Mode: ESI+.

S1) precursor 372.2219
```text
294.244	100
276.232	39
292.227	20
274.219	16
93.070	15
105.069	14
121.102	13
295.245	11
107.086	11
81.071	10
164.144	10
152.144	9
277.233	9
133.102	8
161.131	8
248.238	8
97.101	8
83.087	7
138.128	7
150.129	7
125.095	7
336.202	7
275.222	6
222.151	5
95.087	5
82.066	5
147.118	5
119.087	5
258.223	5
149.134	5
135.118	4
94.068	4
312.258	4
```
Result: Composition C19H34NO4S+; not identified further. It comes off at 5.3 min.
Assigned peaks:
  336.202 = C19H30NO2S+
  294.244 = C18H32NO2+
  292.227 = C18H30NO2+
  276.232 = C18H30NO+
  258.223 = C18H28N+
  248.238 = C17H30N+
  222.151 = C13H20NO2+
  164.144 = C11H18N+
  152.144 = C10H18N+
  150.129 = C10H16N+
  149.134 = C11H17+
  147.118 = C11H15+
  138.128 = C9H16N+
  135.118 = C10H15+
  133.102 = C10H13+
  125.095 = C8H13O+
  121.102 = C9H13+
  119.087 = C9H11+
  107.086 = C8H11+
  105.069 = C8H9+
  97.101 = C7H13+
  95.087 = C7H11+
  93.070 = C7H9+
  83.087 = C6H11+
  82.066 = C5H8N+
  81.071 = C6H9+

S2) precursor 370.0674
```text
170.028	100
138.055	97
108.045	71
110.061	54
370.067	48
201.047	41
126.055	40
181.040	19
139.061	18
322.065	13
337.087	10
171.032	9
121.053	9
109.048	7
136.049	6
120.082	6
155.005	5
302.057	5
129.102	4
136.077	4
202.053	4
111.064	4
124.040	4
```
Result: C15H14F2N3O4S+; most likely C15H13F2N3O4S as [M+H]+. No structure assigned. Class: Benzimidazoles. It comes off at 3.0 min.
Candidates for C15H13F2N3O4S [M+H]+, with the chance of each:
  COc1c(CS(=O)c2nc3ccc(OC(F)F)cc3[nH]2)[nH]ccc1=O: 30%
  COc1c(CSc2nc3cc(O)c(OC(F)F)cc3[nH]2)[nH]ccc1=O (in silico): 3%
  none of these: 67%
Assigned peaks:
  370.067 = precursor
  138.055 = C7H8NO2+

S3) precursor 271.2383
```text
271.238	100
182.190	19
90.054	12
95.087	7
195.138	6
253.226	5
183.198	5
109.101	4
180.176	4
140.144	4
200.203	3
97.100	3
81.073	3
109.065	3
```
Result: Ion formula probably C15H31N2O2+. It comes off at 4.9 min.
Assigned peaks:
  271.238 = precursor
  200.203 = C12H26NO+
  182.190 = C12H24N+
  180.176 = C12H22N+
  140.144 = C9H18N+
  109.101 = C8H13+
  109.065 = C7H9O+
  95.087 = C7H11+
  90.054 = C3H8NO2+

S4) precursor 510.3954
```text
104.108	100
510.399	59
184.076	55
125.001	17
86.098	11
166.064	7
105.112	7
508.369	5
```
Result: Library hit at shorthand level: LPC O-18:0 | C26H56NO6P | [M+H]+. Compound class: ether lysophosphatidylcholine. It comes off at 7.5 min.
Assigned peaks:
  510.399 = precursor
  125.001 = C2H6O4P+
  104.108 = C5H14NO+

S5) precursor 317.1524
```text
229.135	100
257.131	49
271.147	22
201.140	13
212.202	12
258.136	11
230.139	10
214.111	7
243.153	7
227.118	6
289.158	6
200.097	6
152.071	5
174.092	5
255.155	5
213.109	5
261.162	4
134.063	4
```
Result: C17H21N2O4+; most likely C17H20N2O4 as [M+H]+. No structure assigned. It comes off at 4.5 min.
Assigned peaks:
  271.147 = C16H19N2O2+
  261.162 = C15H21N2O2+
  257.131 = C15H17N2O2+
  229.135 = C14H17N2O+
  227.118 = C14H15N2O+
  201.140 = C13H17N2+
  174.092 = C11H12NO+
  152.071 = C8H10NO2+

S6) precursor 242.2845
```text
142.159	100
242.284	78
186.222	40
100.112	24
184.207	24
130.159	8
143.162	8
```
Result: Tetrabutylammonium, CCCC[N+](CCCC)(CCCC)CCCC; C16H36N, [M]+. No standard was run. Class: Organonitrogen compounds. It comes off at 4.7 min.
Candidates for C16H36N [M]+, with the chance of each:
  Tetrabutylammonium, CCCC[N+](CCCC)(CCCC)CCCC: 97%
  none of these: 3%
Assigned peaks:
  242.284 = precursor
  186.222 = C12H28N+
  184.207 = C12H26N+
  142.159 = C9H20N+
  130.159 = C8H20N+
  100.112 = C6H14N+

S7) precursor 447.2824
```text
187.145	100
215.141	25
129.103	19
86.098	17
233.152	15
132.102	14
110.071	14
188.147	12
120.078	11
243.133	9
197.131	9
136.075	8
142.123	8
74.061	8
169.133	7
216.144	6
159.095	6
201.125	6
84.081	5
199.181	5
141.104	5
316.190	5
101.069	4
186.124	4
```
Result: C20H39N4O7+; most likely C20H38N4O7 as [M+H]+. No structure assigned. It comes off at 3.2 min.
Assigned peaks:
  243.133 = C11H19N2O4+
  233.152 = C10H21N2O4+
  215.141 = C10H19N2O3+
  201.125 = C9H17N2O3+
  199.181 = C11H23N2O+
  187.145 = C9H19N2O2+
  186.124 = C8H16N3O2+
  169.133 = C9H17N2O+
  142.123 = C8H16NO+
  141.104 = C7H13N2O+
  136.075 = C8H10NO+
  132.102 = C6H14NO2+
  129.103 = C6H13N2O+
  120.078 = C3H10N3O2+
  110.071 = C5H8N3+
  86.098 = C5H12N+
  84.081 = C5H10N+
  74.061 = C3H8NO+

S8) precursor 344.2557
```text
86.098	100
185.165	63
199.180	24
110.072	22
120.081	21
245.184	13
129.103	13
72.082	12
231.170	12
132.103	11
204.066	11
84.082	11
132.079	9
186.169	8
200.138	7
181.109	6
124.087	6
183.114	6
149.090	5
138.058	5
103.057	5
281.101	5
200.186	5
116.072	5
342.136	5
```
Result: C17H34N3O4+; most likely C17H33N3O4 as [M+H]+. No structure assigned. Class: Polypeptides. It comes off at 3.2 min.
Assigned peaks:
  231.170 = C11H23N2O3+
  199.180 = C11H23N2O+
  185.165 = C10H21N2O+
  183.114 = C9H15N2O2+
  132.103 = C6H14NO2+
  129.103 = C6H13N2O+
  124.087 = C6H10N3+
  120.081 = C8H10N+
  110.072 = C5H8N3+
  86.098 = C5H12N+
  84.082 = C5H10N+
  72.082 = C4H10N+

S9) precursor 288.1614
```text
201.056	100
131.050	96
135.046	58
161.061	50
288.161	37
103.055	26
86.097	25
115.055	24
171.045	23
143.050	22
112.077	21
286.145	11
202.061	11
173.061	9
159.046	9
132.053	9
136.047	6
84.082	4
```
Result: C17H22NO3+; most likely C17H21NO3 as [M+H]+. No structure assigned. Class: Benzodioxoles. It comes off at 5.4 min.
Candidates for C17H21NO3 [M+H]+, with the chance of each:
  5-(1,3-benzodioxol-5-yl)-1-piperidin-1-ylpent-4-en-1-one, O=C(CCC=Cc1ccc2c(c1)OCO2)N1CCCCC1 (in silico): 15%
  none of these: 85%
Assigned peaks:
  288.161 = precursor
  201.056 = C12H9O3+
  173.061 = C11H9O2+
  171.045 = C11H7O2+
  161.061 = C10H9O2+
  143.050 = C10H7O+
  131.050 = C9H7O+
  115.055 = C9H7+
  112.077 = C6H10NO+
  103.055 = C8H7+
  86.097 = C5H12N+
  84.082 = C5H10N+

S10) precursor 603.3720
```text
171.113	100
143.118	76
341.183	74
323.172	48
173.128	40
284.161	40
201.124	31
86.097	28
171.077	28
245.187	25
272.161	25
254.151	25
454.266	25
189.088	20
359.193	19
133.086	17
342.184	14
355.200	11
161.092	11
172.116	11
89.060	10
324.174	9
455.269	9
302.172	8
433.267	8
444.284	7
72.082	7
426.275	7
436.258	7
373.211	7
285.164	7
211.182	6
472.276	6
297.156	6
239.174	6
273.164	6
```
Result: C27H51N6O9+; most likely C27H50N6O9 as [M+H]+. No structure assigned. Class: Carboxylic acids and derivatives. It comes off at 3.4 min.
Assigned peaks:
  472.276 = C21H38N5O7+
  454.266 = C21H36N5O6+
  373.211 = C16H29N4O6+
  359.193 = C15H27N4O6+
  355.200 = C16H27N4O5+
  302.172 = C13H24N3O5+
  284.161 = C13H22N3O4+
  272.161 = C12H22N3O4+
  254.151 = C12H20N3O3+
  245.187 = C12H25N2O3+
  211.182 = C12H23N2O+
  201.124 = C9H17N2O3+
  173.128 = C8H17N2O2+
  171.113 = C8H15N2O2+
  171.077 = C7H11N2O3+
  161.092 = C6H13N2O3+
  143.118 = C7H15N2O+
  133.086 = C6H13O3+
  89.060 = C4H9O2+
  86.097 = C5H12N+
  72.082 = C4H10N+

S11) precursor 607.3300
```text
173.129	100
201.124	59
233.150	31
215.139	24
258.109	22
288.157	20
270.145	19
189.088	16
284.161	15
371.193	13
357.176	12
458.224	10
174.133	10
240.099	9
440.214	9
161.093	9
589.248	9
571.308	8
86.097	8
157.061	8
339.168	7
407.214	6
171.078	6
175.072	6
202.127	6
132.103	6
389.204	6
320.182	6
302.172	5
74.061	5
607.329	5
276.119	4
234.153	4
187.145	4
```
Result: C25H47N6O11+; most likely C25H46N6O11 as [M+H]+. No structure assigned. Class: Carboxylic acids and derivatives. It comes off at 3.0 min.
Assigned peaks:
  607.329 = precursor
  571.308 = C25H43N6O9+
  458.224 = C19H32N5O8+
  440.214 = C18H34NO11+
  320.182 = C13H26N3O6+
  302.172 = C13H24N3O5+
  288.157 = C12H22N3O5+
  284.161 = C13H22N3O4+
  276.119 = C10H18N3O6+
  270.145 = C12H20N3O4+
  258.109 = C10H16N3O5+
  240.099 = C10H14N3O4+
  215.139 = C10H19N2O3+
  201.124 = C9H17N2O3+
  187.145 = C9H19N2O2+
  173.129 = C8H17N2O2+
  171.078 = C7H11N2O3+
  161.093 = C6H13N2O3+
  157.061 = C6H9N2O3+
  132.103 = C6H14NO2+
  86.097 = C5H12N+
  74.061 = C3H8NO+

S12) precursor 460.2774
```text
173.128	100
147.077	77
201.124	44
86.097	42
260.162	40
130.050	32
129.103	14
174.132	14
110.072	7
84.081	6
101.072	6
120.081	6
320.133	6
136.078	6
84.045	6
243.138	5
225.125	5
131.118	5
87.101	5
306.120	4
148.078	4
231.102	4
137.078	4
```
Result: C20H38N5O7+; most likely C20H37N5O7 as [M+H]+. No structure assigned. It comes off at 2.7 min.
Assigned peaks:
  260.162 = C11H22N3O4+
  243.138 = C16H19O2+
  231.102 = C14H15O3+
  225.125 = C11H17N2O3+
  201.124 = C9H17N2O3+
  173.128 = C8H17N2O2+
  147.077 = C5H11N2O3+
  131.118 = C6H15N2O+
  130.050 = C5H8NO3+
  129.103 = C6H13N2O+
  120.081 = C8H10N+
  110.072 = C5H8N3+
  101.072 = C4H9N2O+
  86.097 = C5H12N+
  84.081 = C5H10N+
  84.045 = C4H6NO+

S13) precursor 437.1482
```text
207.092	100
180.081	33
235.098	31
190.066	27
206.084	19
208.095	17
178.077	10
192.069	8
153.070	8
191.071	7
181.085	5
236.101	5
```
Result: Losartan carboxylic acid, C22H21ClN6O2, [M+H]+, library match (level 2). SMILES CCCCc1nc(Cl)c(C(=O)O)n1Cc1ccc(-c2ccccc2-c2nn[nH]n2)cc1. (Benzene and substituted derivatives). It comes off at 5.1 min.
Assigned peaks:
  207.092 = C14H11N2+
  190.066 = C14H8N+
  180.081 = C13H10N+
  153.070 = C12H9+

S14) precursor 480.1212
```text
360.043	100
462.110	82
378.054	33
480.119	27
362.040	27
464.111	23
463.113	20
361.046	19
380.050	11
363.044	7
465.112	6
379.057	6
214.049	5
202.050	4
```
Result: Composition C23H24ClFNO7+; not identified further. It comes off at 4.8 min.
Assigned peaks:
  480.119 = precursor
  462.110 = C23H22ClFNO6+
  380.050 = C21H12ClFNO3+
  362.040 = C21H10ClFNO2+

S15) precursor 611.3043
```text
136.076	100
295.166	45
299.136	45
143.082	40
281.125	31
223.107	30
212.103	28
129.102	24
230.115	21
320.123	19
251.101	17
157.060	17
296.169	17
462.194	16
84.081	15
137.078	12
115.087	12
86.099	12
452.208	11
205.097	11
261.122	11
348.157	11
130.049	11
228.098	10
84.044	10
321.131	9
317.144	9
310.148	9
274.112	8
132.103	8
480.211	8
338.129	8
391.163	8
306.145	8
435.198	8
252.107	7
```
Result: C27H43N6O10+; most likely C27H42N6O10 as [M+H]+. No structure assigned. Class: Polypeptides. It comes off at 2.9 min.
Candidates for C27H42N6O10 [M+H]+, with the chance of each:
  CC(C)CC(NC(=O)C(Cc1ccc(O)cc1)NC(=O)C(CO)NC(=O)C(CO)NC(=O)C(C)NC(=O)C(C)N)C(=O)O (in silico): 10%
  CCC(C)C(NC(=O)C(Cc1ccc(O)cc1)NC(=O)C(CO)NC(=O)C(CO)NC(=O)C(C)NC(=O)C(C)N)C(=O)O (in silico): 5%
  none of these: 85%
Assigned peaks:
  348.157 = C17H22N3O5+
  338.129 = C10H20N5O8+
  306.145 = C15H20N3O4+
  230.115 = C9H16N3O4+
  228.098 = C9H14N3O4+
  223.107 = C11H15N2O3+
  212.103 = C9H14N3O3+
  205.097 = C11H13N2O2+
  143.082 = C6H11N2O2+
  136.076 = C8H10NO+
  132.103 = C6H14NO2+
  130.049 = C5H8NO3+
  129.102 = C6H13N2O+
  115.087 = C5H11N2O+
  84.081 = C5H10N+
  84.044 = C4H6NO+

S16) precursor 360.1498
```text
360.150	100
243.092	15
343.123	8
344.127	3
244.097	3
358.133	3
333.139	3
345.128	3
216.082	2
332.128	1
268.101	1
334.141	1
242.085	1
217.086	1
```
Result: C25H18N3+; most likely C25H17N3 as [M+H]+. No structure assigned. It comes off at 4.7 min.
Candidates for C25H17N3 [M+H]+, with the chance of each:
  Turbomycin A, C1=Nc2ccccc2C1=C(c1c[nH]c2ccccc12)c1c[nH]c2ccccc12: 25%
  2,3-bis(1H-indol-3-yl)quinoline, c1ccc2nc(-c3c[nH]c4ccccc34)c(-c3c[nH]c4ccccc34)cc2c1: 5%
  2-[bis(1H-indol-2-yl)methylidene]indole, C1=c2ccccc2=NC1=C(c1cc2ccccc2[nH]1)c1cc2ccccc2[nH]1: 4%
  none of these: 66%
Assigned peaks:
  360.150 = precursor
  343.123 = C25H15N2+
  333.139 = C24H17N2+
  243.092 = C17H11N2+
  216.082 = C16H10N+

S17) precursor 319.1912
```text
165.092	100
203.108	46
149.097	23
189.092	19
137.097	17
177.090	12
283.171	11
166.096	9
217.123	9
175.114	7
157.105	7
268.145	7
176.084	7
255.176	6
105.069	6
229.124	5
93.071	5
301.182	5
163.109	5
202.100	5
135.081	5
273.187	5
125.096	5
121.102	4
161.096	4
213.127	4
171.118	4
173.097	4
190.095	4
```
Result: C19H27O4+; most likely C19H26O4 as [M+H]+. No structure assigned. It comes off at 5.1 min.
Assigned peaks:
  301.182 = C19H25O3+
  283.171 = C19H23O2+
  273.187 = C18H25O2+
  255.176 = C18H23O+
  229.124 = C15H17O2+
  217.123 = C14H17O2+
  213.127 = C15H17O+
  203.108 = C13H15O2+
  189.092 = C12H13O2+
  177.090 = C11H13O2+
  173.097 = C12H13O+
  171.118 = C13H15+
  165.092 = C10H13O2+
  161.096 = C11H13O+
  149.097 = C10H13O+
  137.097 = C9H13O+
  135.081 = C9H11O+
  125.096 = C8H13O+
  121.102 = C9H13+
  105.069 = C8H9+
  93.071 = C7H9+

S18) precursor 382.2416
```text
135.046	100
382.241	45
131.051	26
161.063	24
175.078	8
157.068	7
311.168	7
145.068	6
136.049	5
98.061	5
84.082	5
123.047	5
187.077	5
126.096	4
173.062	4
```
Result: Composition C24H32NO3+; not identified further. Class: Benzodioxoles. It comes off at 7.4 min.
Assigned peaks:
  382.241 = precursor
  173.062 = C11H9O2+
  135.046 = C8H7O2+
  131.051 = C9H7O+
  98.061 = C5H8NO+

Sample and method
Species: Homo sapiens
Mass spectrometer: maXis
Preparation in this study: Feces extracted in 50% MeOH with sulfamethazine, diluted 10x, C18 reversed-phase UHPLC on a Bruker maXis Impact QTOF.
Method: C18 RP-UHPLC, Bruker maXis Impact
Clinical group: HIV infection with opioid and methamphetamine addiction
Extract: 50% methanol
Material: feces
Treatment: with buffer
Title: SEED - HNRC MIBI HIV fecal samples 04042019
Keywords: CMI, SEED, HIV, fecal, Human
MassIVE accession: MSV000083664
